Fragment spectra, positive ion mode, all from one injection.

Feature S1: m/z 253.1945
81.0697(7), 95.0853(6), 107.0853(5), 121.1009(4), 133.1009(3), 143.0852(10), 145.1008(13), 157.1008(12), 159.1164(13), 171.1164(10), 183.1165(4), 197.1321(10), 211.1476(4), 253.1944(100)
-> Ion formula C19H25+; adduct and structure open. Confidence 1.00. Elutes at 8.1 min.
Peak assignments: 81.0697: C6H9+; 95.0853: C7H11+; 107.0853: C8H11+; 143.0852: C11H11+; 145.1008: C11H13+; 157.1008: C12H13+; 159.1164: C12H15+; 171.1164: C13H15+; 183.1165: C14H15+; 197.1321: C15H17+; 211.1476: C16H19+; 253.1944: precursor
Candidates, with the chance of each: CC12CCC(O)CC1=CCC1C2CCC23CC2=CCC13 as [M+H-H2O]+ 0.10; Dehydroepiandrosterone, CC12CCC3C(CC=C4CC(O)CCC43C)C1CCC2=O as [M+H-2H2O]+ 0.08; CC12C=CCC1C1C(O)C=C3CC(O)CCC3(C)C1CC2 as [M+H-2H2O]+ (in silico) 0.03; something else 0.79

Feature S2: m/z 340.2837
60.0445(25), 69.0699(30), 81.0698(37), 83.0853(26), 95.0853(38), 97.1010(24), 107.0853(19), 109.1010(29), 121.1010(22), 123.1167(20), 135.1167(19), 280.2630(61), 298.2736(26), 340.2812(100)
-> No annotation. Elutes at 7.6 min.

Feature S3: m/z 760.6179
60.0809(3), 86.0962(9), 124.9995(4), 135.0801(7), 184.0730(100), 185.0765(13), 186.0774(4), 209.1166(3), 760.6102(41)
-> [M+H]+ of PC O-35:1, C43H86NO7P (rule-based lipid annotation). Elutes at 7.0 min.
Peak assignments: 86.0962: C5H12N+; 135.0801: C9H11O+; 184.0730: C5H15NO4P+

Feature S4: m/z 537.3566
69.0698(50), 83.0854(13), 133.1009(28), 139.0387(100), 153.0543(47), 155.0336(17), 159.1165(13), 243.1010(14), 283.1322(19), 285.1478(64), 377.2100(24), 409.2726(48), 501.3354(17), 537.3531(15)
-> Tentative composition C34H49O5+. Confidence 0.84. Elutes at 8.4 min.
Peak assignments: 69.0698: C5H9+; 83.0854: C6H11+; 139.0387: C7H7O3+; 153.0543: C8H9O3+; 155.0336: C7H7O4+; 159.1165: C12H15+; 243.1010: C15H15O3+; 283.1322: C18H19O3+; 285.1478: C18H21O3+; 377.2100: C25H29O3+; 409.2726: C27H37O3+; 501.3354: C34H45O3+; 537.3531: precursor

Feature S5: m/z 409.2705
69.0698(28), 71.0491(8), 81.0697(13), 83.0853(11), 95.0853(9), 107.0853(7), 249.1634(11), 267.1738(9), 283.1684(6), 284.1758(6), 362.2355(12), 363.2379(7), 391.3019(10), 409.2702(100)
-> Ion formula C25H38NaO3+; adduct and structure open. Class: Prenol lipids. This ion alone may not settle the call. Confidence 0.94. Elutes at 7.3 min.
Peak assignments: 69.0698: C5H9+; 71.0491: C4H7O+; 81.0697: C6H9+; 83.0853: C6H11+; 95.0853: C7H11+; 107.0853: C8H11+; 267.1738: C19H23O+; 283.1684: C19H23O2+; 284.1758: C19H24O2+•; 409.2702: precursor

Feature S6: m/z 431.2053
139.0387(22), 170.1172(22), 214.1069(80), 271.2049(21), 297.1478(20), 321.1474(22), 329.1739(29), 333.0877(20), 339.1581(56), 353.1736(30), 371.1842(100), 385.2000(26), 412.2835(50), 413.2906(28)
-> Ion formula C24H31O7+; adduct and structure open. Confidence 0.99. Elutes at 6.9 min.
Peak assignments: 139.0387: C7H7O3+; 271.2049: C19H27O+; 297.1478: C19H21O3+; 321.1474: C21H21O3+; 329.1739: C20H25O4+; 339.1581: C21H23O4+; 353.1736: C22H25O4+; 371.1842: C22H27O5+; 385.2000: C23H29O5+

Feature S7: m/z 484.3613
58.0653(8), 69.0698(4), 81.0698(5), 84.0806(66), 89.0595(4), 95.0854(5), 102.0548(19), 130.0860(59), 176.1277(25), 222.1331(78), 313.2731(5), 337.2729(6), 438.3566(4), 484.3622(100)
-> C27H50NO6+; most likely C27H49NO6 as [M+H]+. No structure assigned. Confidence 0.89. Elutes at 6.6 min.
Peak assignments: 58.0653: C3H8N+; 69.0698: C5H9+; 81.0698: C6H9+; 84.0806: C5H10N+; 95.0854: C7H11+; 102.0548: C4H8NO2+; 130.0860: C6H12NO2+; 176.1277: C8H18NO3+; 222.1331: C9H20NO5+; 313.2731: C19H37O3+; 337.2729: C21H37O3+; 438.3566: C26H48NO4+; 484.3622: precursor

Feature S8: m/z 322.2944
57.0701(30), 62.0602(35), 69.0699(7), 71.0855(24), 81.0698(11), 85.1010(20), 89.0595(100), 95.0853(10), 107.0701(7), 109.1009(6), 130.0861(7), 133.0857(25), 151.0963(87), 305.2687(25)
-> Ion formula C17H40NO4+; adduct and structure open. Class: Organooxygen compounds. Confidence 0.99. Elutes at 6.9 min.
Peak assignments: 57.0701: C4H9+; 69.0699: C5H9+; 71.0855: C5H11+; 81.0698: C6H9+; 85.1010: C6H13+; 95.0853: C7H11+; 107.0701: C4H11O3+; 109.1009: C8H13+; 151.0963: C6H15O4+; 305.2687: C17H37O4+

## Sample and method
Species: Alternaria
MS platform: Q Exactive
Run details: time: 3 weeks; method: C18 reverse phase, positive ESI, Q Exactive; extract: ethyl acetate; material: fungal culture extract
Dataset: Chemical and Genetic Fungal Diversity
MassIVE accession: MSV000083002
